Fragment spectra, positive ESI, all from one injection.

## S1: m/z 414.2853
STRONG, 30-100%:
198.1489 [C11H20NO2+]
MEDIUM, 5-30%:
73.0651 [C4H9O+] 81.0700 [C6H9+] 86.0601 [C4H8NO+] 87.0442 [C4H7O2+] 95.0855 [C7H11+] 98.0601 [C5H8NO+] 104.0707 [C4H10NO2+] 112.0757 [C6H10NO+] 112.1121 [C7H14N+] 149.1174 [C7H17O3+] 161.1326 [C12H17+] 255.2108 [C19H27+ (C3H13NO6 lost)] 273.2209 [C19H29O+ (C3H11NO5 lost)] 414.2854 [precursor]
WEAK, 0-5%:
93.0699 102.0914 [C5H12NO+] 105.0698 107.0855 [C8H11+] 109.1012 121.1012 124.0757 [C7H10NO+] 130.0862 133.1013 147.1167 157.1014 159.1172
Annotation: Tentative composition C22H40NO6+. tR 523 s.

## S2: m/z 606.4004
STRONG, 30-100%:
606.4006 [precursor]
MEDIUM, 5-30%:
70.0655 [C4H8N+] 126.1278 [C8H16N+] 147.1169 [C11H15+] 161.1326 [C12H17+] 255.2106 [C19H27+] 588.3898 [C34H54NO7+ (H2O lost)]
WEAK, 0-5%:
73.0287 [C3H5O2+] 81.0700 [C6H9+] 85.0285 [C4H5O2+] 91.0542 [C7H7+] 93.0699 [C7H9+] 95.0857 [C7H11+] 97.0283 [C5H5O2+] 101.0233 [C4H5O3+] 105.0699 [C8H9+] 107.0856 [C8H11+] 109.1011 [C8H13+] 114.0914 [C6H12NO+] 119.0855 [C9H11+] 121.1012 [C9H13+] 124.1121 [C8H14N+] 127.0390 [C6H7O3+] 131.0853 [C10H11+] 133.1014 [C10H13+] 145.1013 [C11H13+] 159.1169 [C12H15+] 173.1324 [C13H17+]
Annotation: Likely formula C34H55NO8 ([M+H]+, ion C34H56NO8+). tR 524 s.

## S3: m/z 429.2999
STRONG, 30-100%:
139.1118 [C9H15O+] 213.1641 [C16H21+] 429.3008 [precursor]
MEDIUM, 5-30%:
70.0654 72.0811 81.0700 [C6H9+] 83.0493 [C5H7O+] 85.0649 [C5H9O+] 93.0699 [C7H9+] 95.0856 [C7H11+] 97.0649 [C6H9O+] 105.0700 [C8H9+] 107.0856 [C8H11+] 119.0854 [C9H11+] 121.1011 [C9H13+] 125.0961 [C8H13O+] 131.0854 [C10H11+] 133.1011 [C10H13+] 145.1013 [C11H13+] 157.1013 [C12H13+] 159.1169 [C12H15+] 171.1170 [C13H15+] 216.1599 217.1632 225.1637 [C17H21+] 270.2071 273.1846 [C18H25O2+ (C9H16O2 lost)] 411.2890 [C27H39O3+ (H2O lost)]
Annotation: Formula only (level 4): ion C27H41O4+; adduct uncertain. tR 524 s.

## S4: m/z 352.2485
STRONG, 30-100%:
352.2480 [precursor]
MEDIUM, 5-30%:
290.2112 [C18H28NO2+ (C2H6O2 lost)] 308.2215 [C18H30NO3+ (C2H4O lost)] 334.2343
WEAK, 0-5%:
72.0810 [C4H10N+] 73.0288 [C3H5O2+] 81.0698 [C6H9+] 83.0493 [C5H7O+] 84.0808 [C5H10N+] 85.0284 [C4H5O2+] 91.0540 [C7H7+] 93.0698 [C7H9+] 95.0855 [C7H11+] 97.0282 [C5H5O2+] 98.0602 [C5H8NO+] 105.0699 [C8H9+] 106.0653 [C7H8N+] 109.1009 [C8H13+] 112.1119 [C7H14N+] 119.0855 [C9H11+] 122.0599 [C7H8NO+] 123.1165 [C9H15+] 136.0757 [C8H10NO+] 179.1301 [C11H17NO+•] 180.1386 [C11H18NO+ (C9H16O3 lost)] 262.2162 [C17H28NO+ (C3H6O3 lost)] 279.1125 344.2740
Annotation: Composition C20H34NO4+; not identified further. tR 525 s.

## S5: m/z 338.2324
STRONG, 30-100%:
292.1904 [C17H26NO3+ (C2H6O lost)]
MEDIUM, 5-30%:
150.0915 [C9H12NO+ (C10H20O3 lost)] 151.0993 [C9H13NO+•] 274.1799 [C17H24NO2+ (C2H8O2 lost)]
WEAK, 0-5%:
166.0498 177.0548 330.2764 338.2333 [precursor]
Annotation: Likely formula C19H31NO4 ([M+H]+, ion C19H32NO4+). tR 526 s.

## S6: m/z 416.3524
STRONG, 30-100%:
416.3499 [precursor]
MEDIUM, 5-30%:
102.0914 161.1327 [C12H17+] 255.2108 [C19H27+ (C8H19NO2 lost)] 273.2212 [C19H29O+ (C8H17NO lost)] 398.3438 [C27H44NO+ (H2O lost)]
WEAK, 0-5%:
70.0655 [C4H8N+] 81.0701 [C6H9+] 86.0602 87.0441 95.0856 [C7H11+] 97.1013 104.0707 105.0699 [C8H9+] 107.0855 [C8H11+] 109.1014 [C8H13+] 114.0915 [C6H12NO+] 121.1011 [C9H13+] 124.1122 [C8H14N+] 126.1278 [C8H16N+] 133.1013 [C10H13+] 145.1014 [C11H13+] 147.1168 [C11H15+] 159.1170 [C12H15+] 172.1333 173.1325 [C13H17+] 215.1797 [C16H23+] 216.1831
Annotation: [M+H]+ of C27H45NO2. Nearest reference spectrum Tomatidine, CC1CCC2(NC1)OC1CC3C4CCC5CC(O)CCC5(C)C4CCC3(C)C1C2C; the fit is partial, so an isomer is as likely. tR 527 s.

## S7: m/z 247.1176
STRONG, 30-100%:
85.0649 [C5H9O+ (C6H10O5 lost)] 97.0285 [C5H5O2+ (C6H14O4 lost)]
MEDIUM, 5-30%:
127.0390 [C6H7O3+ (C5H12O3 lost)] 181.0862 [C10H13O3+ (CH6O3 lost)]
Annotation: Composition C11H19O6+; not identified further. tR 527 s.

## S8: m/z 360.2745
STRONG, 30-100%:
130.1227 [C7H16NO+]
MEDIUM, 5-30%:
95.0855 [C7H11+] 154.1227 [C9H16NO+] 293.2106 [C18H29O3+ (CH9NO2 lost)]
WEAK, 0-5%:
71.0494 [C4H7O+] 112.1120 [C7H14N+] 113.0962 282.2426 310.2371 [C18H32NO3+ (CH6O2 lost)] 342.2640 [C19H36NO4+ (H2O lost)] 360.2781 [precursor]
Annotation: Likely formula C19H37NO5 ([M+H]+, ion C19H38NO5+). tR 527 s.

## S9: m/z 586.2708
STRONG, 30-100%:
85.0649 [C5H9O+] 97.0285 [C5H5O2+] 127.0391 [C6H7O3+] 181.0860 [C10H13O3+] 205.0709 [C8H13O6+] 247.1177 [C11H19O6+]
MEDIUM, 5-30%:
81.0337 [C5H5O+] 85.0286 [C4H5O2+] 99.0442 [C5H7O2+] 109.0285 [C6H5O2+] 145.0497 [C6H9O4+] 161.1329 [C12H17+] 187.0603 [C8H11O5+] 255.2106 [C19H27+] 273.2204 [C19H29O+] 447.3492 529.3893
WEAK, 0-5%:
70.0655 81.0701 84.0809 95.0855 101.0595 [C5H9O2+] 107.0857 135.0806 [C9H11O+] 147.1170 229.1070 [C11H17O5+] 305.1234
Annotation: Likely formula C24H40O15 ([M+NH4]+, ion C24H44NO15+). tR 528 s.

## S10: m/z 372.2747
STRONG, 30-100%:
128.1070 [C7H14NO+]
MEDIUM, 5-30%:
83.0856 [C6H11+] 93.0699 [C7H9+] 109.1013 [C8H13+] 110.0964 [C7H12N+] 111.0805 [C7H11O+] 124.1121 [C8H14N+] 152.1071 [C9H14NO+] 210.1490 [C12H20NO2+ (C8H18O3 lost)] 291.1950 [C18H27O3+ (C2H11NO2 lost)] 294.2419 [C18H32NO2+ (C2H6O3 lost)] 308.2215 [C18H30NO3+ (C2H8O2 lost)] 354.2642 [C20H36NO4+ (H2O lost)] 372.2751 [precursor]
WEAK, 0-5%:
72.0447 81.0700 91.0542 [C7H7+] 97.1012 144.1383 173.1175 [C9H17O3+ (C11H21NO2 lost)] 280.2266 [C17H30NO2+ (C3H8O3 lost)] 290.2109 326.2324 [C18H32NO4+ (C2H6O lost)]
Annotation: Likely formula C20H37NO5 ([M+H]+, ion C20H38NO5+). tR 528 s.

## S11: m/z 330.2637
STRONG, 30-100%:
130.1227 [C7H16NO+]
MEDIUM, 5-30%:
95.0856 [C7H11+] 114.1278 [C7H16N+] 128.1434 [C8H18N+] 295.2264 [C18H31O3+ (H2O + NH3 lost)] 330.2637 [precursor]
WEAK, 0-5%:
71.0495 [C4H7O+] 112.1122 [C7H14N+] 113.0962 312.2527 [C18H34NO3+ (H2O lost)]
Annotation: Composition C18H36NO4+; not identified further. tR 529 s.

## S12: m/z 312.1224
STRONG, 30-100%:
145.0285 [C9H5O2+ (C9H13NO2 lost)] 177.0547 [C10H9O3+ (C8H9NO lost)]
MEDIUM, 5-30%:
117.0335 [C8H5O+ (C10H13NO3 lost)]
WEAK, 0-5%:
149.0598 [C9H9O2+ (C9H9NO2 lost)] 154.1226
Annotation: Composition C18H18NO4+; not identified further. tR 530 s.

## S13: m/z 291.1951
STRONG, 30-100%:
107.0492 [C7H7O+ (C11H20O2 lost)] 149.0962 [C10H13O+ (C8H14O2 lost)] 291.1949 [precursor]
MEDIUM, 5-30%:
79.0544 [C6H7+] 81.0337 [C5H5O+] 81.0700 [C6H9+] 83.0493 [C5H7O+] 91.0543 [C7H7+] 93.0699 [C7H9+ (C11H18O3 lost)] 95.0492 [C6H7O+ (C12H20O2 lost)] 95.0856 [C7H11+ (C11H16O3 lost)] 97.0649 [C6H9O+ (C12H18O2 lost)] 105.0699 [C8H9+ (C10H18O3 lost)] 107.0856 [C8H11+ (C10H16O3 lost)] 109.0649 [C7H9O+ (C11H18O2 lost)] 117.0699 [C9H9+ (C9H18O3 lost)] 119.0855 [C9H11+ (C9H16O3 lost)] 121.0649 [C8H9O+ (C10H18O2 lost)] 131.0856 [C10H11+ (C8H16O3 lost)] 133.1011 [C10H13+ (C8H14O3 lost)] 135.0805 [C9H11O+ (C9H16O2 lost)] 145.1014 [C11H13+ (C7H14O3 lost)] 157.1013 [C12H13+ (C6H14O3 lost)] 175.1116 [C12H15O+ (C6H12O2 lost)] 273.1846 [C18H25O2+ (H2O lost)]
WEAK, 0-5%:
109.1013 [C8H13+ (C10H14O3 lost)] 161.0964 [C11H13O+ (C7H14O2 lost)] 235.1330 [C14H19O3+ (C4H8 lost)]
Annotation: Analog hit: FA 18:3;O | [M+H-H2O]+ | delta +13.9793 | +O -H2. Ion formula C18H27O3+. Probably CH2 oxidized to a carbonyl; the site is not known. The scaffold is a hypothesis. tR 532 s.

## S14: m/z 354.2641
STRONG, 30-100%:
354.2642 [precursor]
MEDIUM, 5-30%:
79.0545 [C6H7+] 81.0701 [C6H9+] 95.0856 [C7H11+] 98.0601 [C5H8NO+] 107.0856 [C8H11+] 116.0707 [C5H10NO2+] 116.1070 [C6H14NO+] 140.1434 [C9H18N+] 198.1489 [C11H20NO2+ (C9H16O2 lost)] 208.1332 [C12H18NO2+ (C8H18O2 lost)] 226.1441 [C12H20NO3+ (C8H16O lost)] 227.1518 244.1544 [C12H22NO4+ (C8H14 lost)] 266.1750 [C15H24NO3+ (C5H12O lost)] 336.2531 [C20H34NO3+ (H2O lost)]
WEAK, 0-5%:
72.0447 [C3H6NO+] 74.0603 [C3H8NO+] 91.0543 [C7H7+] 93.0700 [C7H9+] 97.1012 [C7H13+] 105.0700 [C8H9+] 109.1012 [C8H13+] 138.0914 [C8H12NO+] 196.1332 [C11H18NO2+ (C9H18O2 lost)] 214.1437 [C11H20NO3+ (C9H16O lost)] 216.1596 [C11H22NO3+ (C9H14O lost)] 245.1624
Annotation: Composition C20H36NO4+; not identified further. tR 532 s.

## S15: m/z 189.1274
STRONG, 30-100%:
156.0936 [C12H12+•] 171.1170 [C13H15+ (H2O lost)] 189.1275 [precursor]
MEDIUM, 5-30%:
105.0699 [C8H9+ (C5H8O lost)] 119.0857 [C9H11+ (C4H6O lost)] 131.0855 [C10H11+ (C3H6O lost)] 133.1012 [C10H13+ (C3H4O lost)] 141.0698 [C11H9+ (C2H8O lost)] 143.0856 [C11H11+ (C2H6O lost)] 145.1013 [C11H13+ (C2H4O lost)] 147.0806 [C10H11O+ (C3H6 lost)] 147.1169 [C11H15+ (C2H2O lost)] 159.1170 [C12H15+ (CH2O lost)] 174.1041
WEAK, 0-5%:
91.0542 [C7H7+ (C6H10O lost)] 107.0857 [C8H11+ (C5H6O lost)] 117.0699 [C9H9+ (C4H8O lost)] 128.0619 129.0697 130.0783 133.0650 159.0810 [C11H11O+ (C2H6 lost)] 161.1331 [C12H17+ (CO lost)] 165.0217
Annotation: Composition C13H17O+; not identified further. tR 532 s.

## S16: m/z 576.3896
STRONG, 30-100%:
576.3902 [precursor]
MEDIUM, 5-30%:
85.0286 [C4H5O2+] 91.0391 [C3H7O3+] 97.0285 [C5H5O2+] 145.1012 [C11H13+] 147.1168 [C11H15+] 159.1171 [C12H15+] 161.1327 [C12H17+] 255.2108 [C19H27+]
WEAK, 0-5%:
73.0287 [C3H5O2+] 81.0701 [C6H9+] 93.0700 [C7H9+] 95.0856 [C7H11+] 105.0699 [C8H9+] 107.0856 [C8H11+] 109.0285 [C6H5O2+] 109.1011 [C8H13+] 119.0855 [C9H11+] 121.1013 [C9H13+] 127.0392 [C6H7O3+] 131.0857 [C10H11+] 133.1013 [C10H13+] 135.1169 [C10H15+] 157.1014 [C12H13+] 173.1326 [C13H17+] 253.1950 [C19H25+] 416.3537 [C27H46NO2+ (C6H8O5 lost)] 558.3821
Annotation: Likely formula C33H53NO7 ([M+H]+, ion C33H54NO7+). tR 532 s.

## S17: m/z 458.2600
STRONG, 30-100%:
73.0287 [C3H5O2+] 85.0285 [C4H5O2+] 85.1013 [C6H13+] 97.0285 [C5H5O2+] 115.0390 [C5H7O3+] 127.0390 [C6H7O3+] 133.0496 [C5H9O4+] 145.0497 [C6H9O4+] 147.1380 [C8H19O2+] 214.1439 [C11H20NO3+]
MEDIUM, 5-30%:
81.0338 [C5H5O+] 86.0601 87.0443 [C4H7O2+] 98.0601 99.0440 [C5H7O2+] 109.0286 [C6H5O2+] 111.0805 [C7H11O+] 163.0600 [C6H11O5+] 196.1335 [C11H18NO2+] 223.0599 [C11H11O5+] 241.0712 [C11H13O6+] 259.0809 291.1949 [C18H27O3+ (CH13NO8 lost)] 350.2704 396.2735 447.3488
WEAK, 0-5%:
109.1014 [C8H13+] 199.0602 [C9H11O5+]
Annotation: Composition C19H40NO11+; not identified further. Likely class: Organooxygen compounds. tR 533 s.

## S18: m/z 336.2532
STRONG, 30-100%:
336.2533 [precursor]
MEDIUM, 5-30%:
98.0601 [C5H8NO+] 99.0679 124.0758 [C7H10NO+] 227.1519 318.2427 [C20H32NO2+ (H2O lost)]
WEAK, 0-5%:
72.0447 [C3H6NO+] 79.0545 [C6H7+] 81.0700 [C6H9+] 82.0654 83.0858 85.0525 91.0543 [C7H7+] 93.0699 [C7H9+] 94.0652 [C6H8N+] 95.0855 [C7H11+] 96.0809 [C6H10N+] 105.0700 [C8H9+] 107.0855 [C8H11+] 109.1012 [C8H13+] 112.0757 [C6H10NO+] 121.1014 125.0835 138.0915 [C8H12NO+ (C12H22O2 lost)] 210.1489 [C12H20NO2+ (C8H14O lost)] 226.1446 [C12H20NO3+ (C8H14 lost)] 228.1593 [C12H22NO3+ (C8H12 lost)] 266.1760 [C15H24NO3+ (C5H10 lost)]
Annotation: Composition C20H34NO3+; not identified further. tR 533 s.

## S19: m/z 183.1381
STRONG, 30-100%:
81.0701 [C6H9+ (C5H10O2 lost)] 95.0492 [C6H7O+ (C5H12O lost)] 123.0441 123.1168 [C9H15+ (C2H4O2 lost)] 147.1169 [C11H15+ (2 H2O lost)]
MEDIUM, 5-30%:
83.0857 [C6H11+ (C5H8O2 lost)] 85.0648 [C5H9O+ (C6H10O lost)] 91.0542 [C7H7+ (C4H12O2 lost)] 93.0699 [C7H9+ (C4H10O2 lost)] 95.0856 [C7H11+ (C4H8O2 lost)] 98.9843 105.0699 [C8H9+ (C3H10O2 lost)] 107.0855 [C8H11+ (C3H8O2 lost)] 119.0855 [C9H11+ (C2H8O2 lost)] 121.1012 [C9H13+ (C2H6O2 lost)] 123.0805 [C8H11O+ (C3H8O lost)] 137.1324 [C10H17+ (CH2O2 lost)] 140.0469 155.0704 165.1275 [C11H17O+ (H2O lost)] 183.1374 [precursor]
WEAK, 0-5%:
71.0495 [C4H7O+ (C7H12O lost)] 79.0545 [C6H7+ (C5H12O2 lost)] 109.0648 [C7H9O+ (C4H10O lost)] 109.1013 [C8H13+ (C3H6O2 lost)] 113.9639 118.9673 137.0963
Annotation: Composition C11H19O2+; not identified further. tR 534 s.
Chance of each structure: 6-(3-hexenyl)tetrahydro-2H-pyran-2-one, CCC=CCCC1CCCC(=O)O1 as [M+H]+ (11%); CC(O)CCCCCC1CCC(=O)O1 as [M+H-H2O]+ (in silico) (8%); 4-Hydroxy-4-methyl-7-decenoic acid gamma-lactone, CCC=CCCC1(C)CCC(=O)O1 as [M+H]+ (3%); something else (78%)

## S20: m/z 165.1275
STRONG, 30-100%:
81.0701 [C6H9+ (C5H8O lost)] 91.0543 [C7H7+ (C4H10O lost)] 95.0856 [C7H11+ (C4H6O lost)] 105.0700 [C8H9+ (C3H8O lost)] 107.0856 [C8H11+ (C3H6O lost)] 119.0857 [C9H11+ (C2H6O lost)] 121.1013 [C9H13+ (C2H4O lost)] 147.1169 [C11H15+ (H2O lost)] 165.1276 [precursor]
MEDIUM, 5-30%:
79.0544 [C6H7+ (C5H10O lost)] 83.0495 [C5H7O+ (C6H10 lost)] 93.0700 [C7H9+ (C4H8O lost)] 95.0492 [C6H7O+ (C5H10 lost)] 109.0649 [C7H9O+ (C4H8 lost)] 109.1013 [C8H13+ (C3H4O lost)] 119.0492 123.0443 123.0805 [C8H11O+ (C3H6 lost)] 123.1169 [C9H15+ (C2H2O lost)] 137.0963 [C9H13O+ (C2H4 lost)] 147.0442 147.0810
WEAK, 0-5%:
71.0496 [C4H7O+ (C7H10 lost)] 85.0286 97.0650 115.9640 137.0599 137.1328 [C10H17+ (CO lost)]
Annotation: Composition C11H17O+; not identified further. Likely class: Organooxygen compounds. tR 534 s.

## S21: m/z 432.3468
STRONG, 30-100%:
414.3371 [C27H44NO2+ (H2O lost)] 432.3481 [precursor]
MEDIUM, 5-30%:
79.0545 [C6H7+] 81.0701 [C6H9+] 84.0810 [C5H10N+] 93.0699 [C7H9+] 95.0856 [C7H11+] 105.0700 [C8H9+] 106.0652 [C7H8N+] 107.0856 [C8H11+] 119.0856 [C9H11+] 121.1012 [C9H13+] 133.1012 [C10H13+] 135.1169 [C10H15+] 140.1071 [C8H14NO+] 147.1168 [C11H15+] 160.0430 161.1326 [C12H17+] 162.1273 [C11H16N+] 255.2108 [C19H27+ (C8H19NO3 lost)] 273.2212 [C19H29O+ (C8H17NO2 lost)] 274.2244 396.3257 [C27H42NO+ (2 H2O lost)]
WEAK, 0-5%:
91.0543 [C7H7+] 109.1013 [C8H13+] 114.0373 145.1014 [C11H13+] 159.1171 [C12H15+]
Annotation: Composition C27H46NO3+; not identified further. tR 535 s.

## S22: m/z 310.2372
STRONG, 30-100%:
310.2372 [precursor]
MEDIUM, 5-30%:
79.0545 [C6H7+] 80.0497 [C5H6N+] 81.0701 [C6H9+] 83.0858 [C6H11+] 91.0544 [C7H7+] 93.0700 [C7H9+] 94.0653 [C6H8N+] 95.0492 [C6H7O+] 95.0856 [C7H11+] 97.1013 [C7H13+] 105.0699 [C8H9+] 107.0856 [C8H11+] 109.1012 [C8H13+] 119.0856 [C9H11+ (C9H21NO3 lost)] 121.1013 [C9H13+ (C9H19NO3 lost)] 125.0962 [C8H13O+ (C10H19NO2 lost)] 133.1013 [C10H13+ (C8H19NO3 lost)] 154.1228 [C9H16NO+ (C9H16O2 lost)] 176.1434 [C12H18N+ (C6H14O3 lost)] 182.1177 [C10H16NO2+ (C8H16O lost)] 192.1385 [C12H18NO+ (C6H14O2 lost)] 210.1490 [C12H20NO2+ (C6H12O lost)] 222.1490 [C13H20NO2+ (C5H12O lost)] 275.2001 [C18H27O2+ (H2O + NH3 lost)] 292.2266 [C18H30NO2+ (H2O lost)]
WEAK, 0-5%:
131.0855 [C10H11+ (C8H21NO3 lost)] 149.0962 [C10H13O+ (C8H19NO2 lost)]
Annotation: Composition C18H32NO3+; not identified further. tR 535 s.

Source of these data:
Species: Solanum lycopersicum
Instrument: Q Exactive
Extract: methanol-water (1:1)
Material: Seedling
Method: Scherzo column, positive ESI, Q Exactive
Time: 24h
Project: Tomato Endophyte Positive Mode
Tags: Tomato, Endophyte
